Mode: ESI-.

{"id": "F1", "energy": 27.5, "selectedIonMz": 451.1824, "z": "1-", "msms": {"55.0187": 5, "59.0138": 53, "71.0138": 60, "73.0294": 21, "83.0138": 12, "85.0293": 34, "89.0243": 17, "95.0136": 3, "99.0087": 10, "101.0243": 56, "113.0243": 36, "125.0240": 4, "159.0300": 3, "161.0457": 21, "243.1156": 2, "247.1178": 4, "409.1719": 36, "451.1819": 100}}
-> The ion is C19H31O12-. Confidence 0.99.

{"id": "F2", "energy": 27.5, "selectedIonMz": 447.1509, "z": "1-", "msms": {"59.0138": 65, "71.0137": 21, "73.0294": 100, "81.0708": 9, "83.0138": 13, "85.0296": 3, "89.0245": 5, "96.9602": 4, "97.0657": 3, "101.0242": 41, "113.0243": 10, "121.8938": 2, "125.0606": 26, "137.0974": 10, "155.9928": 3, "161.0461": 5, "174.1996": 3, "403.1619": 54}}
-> The ion is C19H27O12-. Confidence 0.99.

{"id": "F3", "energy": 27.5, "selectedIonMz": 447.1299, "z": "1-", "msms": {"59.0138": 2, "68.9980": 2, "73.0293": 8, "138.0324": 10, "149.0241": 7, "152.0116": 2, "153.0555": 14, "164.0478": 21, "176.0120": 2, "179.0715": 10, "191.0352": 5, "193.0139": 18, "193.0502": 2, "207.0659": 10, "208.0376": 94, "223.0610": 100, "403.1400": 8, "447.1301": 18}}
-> The ion is C22H23O10-. Confidence 0.96.

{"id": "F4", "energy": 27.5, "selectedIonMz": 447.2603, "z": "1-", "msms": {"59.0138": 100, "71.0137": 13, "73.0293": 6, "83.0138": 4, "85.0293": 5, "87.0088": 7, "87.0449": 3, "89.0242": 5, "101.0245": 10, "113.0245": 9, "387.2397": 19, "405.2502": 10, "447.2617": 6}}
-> The ion is C22H39O9-. Confidence 0.95.

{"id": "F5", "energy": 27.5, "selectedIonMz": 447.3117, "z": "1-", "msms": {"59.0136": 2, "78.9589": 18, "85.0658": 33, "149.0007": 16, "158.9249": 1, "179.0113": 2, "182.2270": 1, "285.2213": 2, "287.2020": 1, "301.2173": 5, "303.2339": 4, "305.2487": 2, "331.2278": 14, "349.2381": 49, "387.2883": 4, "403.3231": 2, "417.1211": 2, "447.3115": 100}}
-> The ion is C27H43O5-. Confidence 0.93.

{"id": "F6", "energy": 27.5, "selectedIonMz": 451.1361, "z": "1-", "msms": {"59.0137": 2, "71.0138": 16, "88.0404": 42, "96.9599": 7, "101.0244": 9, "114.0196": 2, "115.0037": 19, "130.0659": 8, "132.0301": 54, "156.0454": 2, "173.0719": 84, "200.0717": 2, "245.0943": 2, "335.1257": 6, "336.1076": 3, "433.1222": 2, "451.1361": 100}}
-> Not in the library, but it fragments like Indole-3-acetyl-L-aspartic acid (O=C(O)CC(NC(=O)Cc1c[nH]c2ccccc12)C(=O)O) offset by +162.0528 = +C6H10O5. So [M-H]- of C20H24N2O10. The link is tentative.

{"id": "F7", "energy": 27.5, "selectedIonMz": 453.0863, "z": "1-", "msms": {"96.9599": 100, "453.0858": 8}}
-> Ion C20H21O10S-, likely [M-H]- of C20H22O10S; structure open. Confidence 0.94.

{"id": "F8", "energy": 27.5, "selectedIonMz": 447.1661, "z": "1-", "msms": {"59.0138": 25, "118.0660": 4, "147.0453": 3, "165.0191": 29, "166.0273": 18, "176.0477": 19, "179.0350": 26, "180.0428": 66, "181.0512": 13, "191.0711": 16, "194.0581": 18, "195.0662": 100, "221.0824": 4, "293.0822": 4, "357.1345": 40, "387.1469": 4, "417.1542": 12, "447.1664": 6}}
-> Ion C23H27O9-, likely [M-H]- of C23H28O9; structure open. Confidence 0.98.

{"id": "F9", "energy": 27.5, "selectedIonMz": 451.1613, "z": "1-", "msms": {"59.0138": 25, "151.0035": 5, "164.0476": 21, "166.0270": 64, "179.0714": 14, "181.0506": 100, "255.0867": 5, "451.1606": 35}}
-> Ion C22H27O10-, likely [M-H]- of C22H28O10; structure open. Confidence 0.77.

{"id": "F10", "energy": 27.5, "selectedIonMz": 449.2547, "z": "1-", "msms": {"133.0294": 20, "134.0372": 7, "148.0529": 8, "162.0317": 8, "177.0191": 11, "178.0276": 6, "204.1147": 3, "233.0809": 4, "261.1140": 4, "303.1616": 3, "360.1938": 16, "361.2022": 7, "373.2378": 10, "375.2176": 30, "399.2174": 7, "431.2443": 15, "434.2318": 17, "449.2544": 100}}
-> The ion is C25H37O7-. Confidence 0.99.

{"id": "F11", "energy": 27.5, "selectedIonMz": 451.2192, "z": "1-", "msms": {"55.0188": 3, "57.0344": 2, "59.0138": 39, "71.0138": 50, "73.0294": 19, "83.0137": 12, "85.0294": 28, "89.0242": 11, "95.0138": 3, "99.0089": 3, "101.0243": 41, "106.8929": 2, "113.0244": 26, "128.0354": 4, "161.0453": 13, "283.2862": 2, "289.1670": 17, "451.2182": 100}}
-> The ion is C20H35O11-. Confidence 0.99.

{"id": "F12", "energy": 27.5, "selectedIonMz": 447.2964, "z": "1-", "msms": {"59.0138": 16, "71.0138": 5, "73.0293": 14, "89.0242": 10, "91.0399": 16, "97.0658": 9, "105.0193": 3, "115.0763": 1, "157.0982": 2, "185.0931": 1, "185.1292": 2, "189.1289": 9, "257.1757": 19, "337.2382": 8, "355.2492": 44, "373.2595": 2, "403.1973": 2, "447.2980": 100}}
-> Ion formula probably C23H43O8-. Confidence 0.88.

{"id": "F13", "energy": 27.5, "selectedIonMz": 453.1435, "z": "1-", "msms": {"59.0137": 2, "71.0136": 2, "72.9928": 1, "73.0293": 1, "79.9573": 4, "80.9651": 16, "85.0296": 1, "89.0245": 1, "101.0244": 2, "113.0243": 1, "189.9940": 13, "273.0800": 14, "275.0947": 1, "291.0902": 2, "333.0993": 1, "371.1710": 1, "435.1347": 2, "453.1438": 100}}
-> The ion is best explained as C18H29O11S-.

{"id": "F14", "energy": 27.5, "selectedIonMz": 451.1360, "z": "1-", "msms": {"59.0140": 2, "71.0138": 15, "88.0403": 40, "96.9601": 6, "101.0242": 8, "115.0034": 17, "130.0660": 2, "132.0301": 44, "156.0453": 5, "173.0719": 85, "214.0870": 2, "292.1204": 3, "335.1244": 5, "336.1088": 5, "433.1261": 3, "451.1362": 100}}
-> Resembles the [M-H]- spectrum of Indole-3-acetyl-L-aspartic acid (O=C(O)CC(NC(=O)Cc1c[nH]c2ccccc12)C(=O)O, m/z 289.0830); the precursor differs by +C6H10O5. Formula C20H24N2O10, [M-H]-. The scaffold is a hypothesis.

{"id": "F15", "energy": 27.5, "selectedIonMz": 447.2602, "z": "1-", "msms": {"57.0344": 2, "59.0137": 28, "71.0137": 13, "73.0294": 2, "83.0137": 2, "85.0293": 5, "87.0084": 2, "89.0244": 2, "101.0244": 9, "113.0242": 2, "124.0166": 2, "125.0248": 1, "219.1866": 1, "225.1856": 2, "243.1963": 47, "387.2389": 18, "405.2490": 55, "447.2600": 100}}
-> The ion is C22H39O9-. Confidence 1.00.

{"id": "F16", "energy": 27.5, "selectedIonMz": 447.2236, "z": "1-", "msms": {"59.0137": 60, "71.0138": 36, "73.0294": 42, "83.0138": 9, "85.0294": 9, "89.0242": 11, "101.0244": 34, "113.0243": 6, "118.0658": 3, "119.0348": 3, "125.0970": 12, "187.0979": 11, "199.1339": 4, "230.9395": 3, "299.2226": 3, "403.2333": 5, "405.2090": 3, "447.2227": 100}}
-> [M-H]- of C21H36O10; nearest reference CC1(C)C2CCC(COC3OC(COC4OCC(O)(CO)C4O)C(O)C(O)C3O)C1C2, or a close isomer. The isomer Geranyl 6-O-alpha-L-arabinofuranosyl-beta-D-glucopyranoside (CC(C)=CCCC(C)=CCOC1OC(COC2OC(CO)C(O)C2O)C(O)C(O)C1O) fits about as well. Belongs to Lipids and lipid-like molecules > Prenol lipids.

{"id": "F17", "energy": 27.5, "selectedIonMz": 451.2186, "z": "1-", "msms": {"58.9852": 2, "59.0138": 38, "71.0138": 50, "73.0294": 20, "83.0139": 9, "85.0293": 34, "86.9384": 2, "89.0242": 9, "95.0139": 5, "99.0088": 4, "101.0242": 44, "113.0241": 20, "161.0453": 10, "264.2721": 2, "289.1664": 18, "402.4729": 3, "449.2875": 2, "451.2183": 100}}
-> Ion C20H35O11-, likely [M-H]- of C20H36O11; structure open. Confidence 0.94.
Chance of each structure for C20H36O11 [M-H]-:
- C=CC(CCCCC)OC1OC(COC2OC(CO)C(O)C(O)C2O)C(O)C(O)C1O, p=0.06
- CCC=CCCCCOC1OC(COC2OC(CO)C(O)C(O)C2O)C(O)C(O)C1O (in silico), p=0.05
- C=CC(CCCCC)OC1OC(CO)C(O)C(O)C1OC1OC(CO)C(O)C(O)C1O, p=0.04
- not listed, p=0.85

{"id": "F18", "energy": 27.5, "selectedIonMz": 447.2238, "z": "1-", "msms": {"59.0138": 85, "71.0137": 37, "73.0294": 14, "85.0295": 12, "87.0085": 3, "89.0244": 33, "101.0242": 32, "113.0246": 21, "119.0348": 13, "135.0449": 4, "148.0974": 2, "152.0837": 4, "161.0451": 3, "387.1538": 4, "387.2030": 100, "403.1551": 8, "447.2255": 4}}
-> The ion is C21H35O10-. Likely class: Prenol lipids. Confidence 1.00.

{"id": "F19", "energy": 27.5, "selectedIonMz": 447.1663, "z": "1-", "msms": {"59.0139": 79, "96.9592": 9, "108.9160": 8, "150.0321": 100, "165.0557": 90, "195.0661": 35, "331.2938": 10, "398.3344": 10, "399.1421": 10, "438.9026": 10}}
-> Ion C23H27O9-, likely [M-H]- of C23H28O9; structure open. Confidence 0.87.
Chance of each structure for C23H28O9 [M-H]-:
- COc1cc(C(O)C(CO)Oc2c(OC)cc(C=CCOC(C)=O)cc2OC)ccc1O (in silico), p=0.15
- not listed, p=0.85

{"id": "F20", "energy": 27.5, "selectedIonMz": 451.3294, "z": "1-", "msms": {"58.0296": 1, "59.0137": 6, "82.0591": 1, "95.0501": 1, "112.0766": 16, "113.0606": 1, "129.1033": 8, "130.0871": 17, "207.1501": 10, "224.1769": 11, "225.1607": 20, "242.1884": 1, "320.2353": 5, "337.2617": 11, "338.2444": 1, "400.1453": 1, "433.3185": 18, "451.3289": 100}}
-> The ion is C24H43N4O4-. Confidence 0.91.

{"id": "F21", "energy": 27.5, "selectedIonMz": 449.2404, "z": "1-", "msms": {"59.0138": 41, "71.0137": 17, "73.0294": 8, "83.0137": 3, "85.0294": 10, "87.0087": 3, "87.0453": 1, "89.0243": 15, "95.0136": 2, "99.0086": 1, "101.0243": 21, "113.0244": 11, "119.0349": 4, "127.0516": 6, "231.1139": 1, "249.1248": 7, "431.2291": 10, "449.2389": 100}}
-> Ion C21H37O10-, likely [M-H]- of C21H38O10; structure open. Likely class: Prenol lipids. Confidence 0.94.

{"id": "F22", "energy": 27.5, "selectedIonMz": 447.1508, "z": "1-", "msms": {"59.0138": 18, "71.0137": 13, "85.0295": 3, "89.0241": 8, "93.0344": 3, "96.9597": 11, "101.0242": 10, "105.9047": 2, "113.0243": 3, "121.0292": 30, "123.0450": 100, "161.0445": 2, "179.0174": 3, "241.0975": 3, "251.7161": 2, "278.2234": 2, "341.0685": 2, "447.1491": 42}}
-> Ion C19H27O12-, likely [M-H]- of C19H28O12; structure open. Confidence 0.96.
Chance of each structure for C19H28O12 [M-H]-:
- Cc1ccc(OC2OC(CO)C(O)C(O)C2O)cc1OC1OC(CO)C(O)C(O)C1O, p=0.10
- OCc1ccccc1OC1OC(CO)C(O)C(O)C1OC1OC(CO)C(O)C(O)C1O, p=0.07
- Orcinol gentiobioside, Cc1cc(O)cc(OC2OC(COC3OC(CO)C(O)C(O)C3O)C(O)C(O)C2O)c1, p=0.06
- Cc1ccc(OC2OC(CO)C(O)C(O)C2O)c(OC2OC(CO)C(O)C(O)C2O)c1, p=0.05
- OCc1ccccc1OC1OC(COC2OC(CO)C(O)C(O)C2O)C(O)C(O)C1O (in silico), p=0.04
- not listed, p=0.68

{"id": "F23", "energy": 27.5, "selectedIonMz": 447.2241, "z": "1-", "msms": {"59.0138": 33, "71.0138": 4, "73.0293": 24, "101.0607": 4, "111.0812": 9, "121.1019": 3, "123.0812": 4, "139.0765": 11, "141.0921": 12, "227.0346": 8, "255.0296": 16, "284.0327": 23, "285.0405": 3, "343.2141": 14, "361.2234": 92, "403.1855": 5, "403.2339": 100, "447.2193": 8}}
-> Ion C21H35O10-, likely [M-H]- of C21H36O10; structure open. Confidence 0.88.

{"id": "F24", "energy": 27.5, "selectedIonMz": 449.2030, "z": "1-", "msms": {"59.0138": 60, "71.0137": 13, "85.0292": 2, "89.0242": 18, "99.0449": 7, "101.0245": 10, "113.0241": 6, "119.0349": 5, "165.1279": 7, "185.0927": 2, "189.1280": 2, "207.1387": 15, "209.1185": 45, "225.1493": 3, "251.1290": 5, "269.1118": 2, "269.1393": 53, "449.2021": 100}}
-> The ion is C20H33O11-. Confidence 1.00.

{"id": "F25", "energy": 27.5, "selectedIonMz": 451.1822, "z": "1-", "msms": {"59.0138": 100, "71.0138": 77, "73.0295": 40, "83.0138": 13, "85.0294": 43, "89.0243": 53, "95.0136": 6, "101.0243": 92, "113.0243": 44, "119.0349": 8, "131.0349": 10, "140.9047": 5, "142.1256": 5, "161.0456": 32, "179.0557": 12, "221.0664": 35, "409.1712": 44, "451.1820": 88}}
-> The ion is C19H31O12-. Confidence 0.99.

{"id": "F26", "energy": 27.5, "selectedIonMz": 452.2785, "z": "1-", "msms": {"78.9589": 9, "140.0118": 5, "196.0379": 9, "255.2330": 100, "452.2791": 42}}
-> [M-H]- of LPE 16:0, C21H44NO7P (rule-based lipid annotation).

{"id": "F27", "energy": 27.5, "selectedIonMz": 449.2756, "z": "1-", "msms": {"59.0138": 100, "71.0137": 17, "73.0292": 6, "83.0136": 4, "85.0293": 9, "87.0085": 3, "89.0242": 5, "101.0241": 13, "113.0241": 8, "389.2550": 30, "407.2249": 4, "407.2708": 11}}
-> The ion is C22H41O9-. Confidence 0.98.

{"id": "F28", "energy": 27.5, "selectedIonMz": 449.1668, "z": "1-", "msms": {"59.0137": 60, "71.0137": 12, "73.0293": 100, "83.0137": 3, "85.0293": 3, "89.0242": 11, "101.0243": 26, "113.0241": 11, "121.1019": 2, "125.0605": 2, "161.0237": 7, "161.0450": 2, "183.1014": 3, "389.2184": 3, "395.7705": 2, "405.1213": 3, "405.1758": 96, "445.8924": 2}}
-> The ion is C19H29O12-. Confidence 0.95.

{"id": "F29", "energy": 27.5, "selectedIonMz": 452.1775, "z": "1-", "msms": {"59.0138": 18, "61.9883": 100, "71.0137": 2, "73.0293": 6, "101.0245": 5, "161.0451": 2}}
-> Level 4: C18H30NO12-.

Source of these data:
Source given for the study: Selaginella moellendorffii
MS platform: Q Exactive
Project: Reference metabolome of Selaginella moellendorffii, several tissues, redundant spectra removed
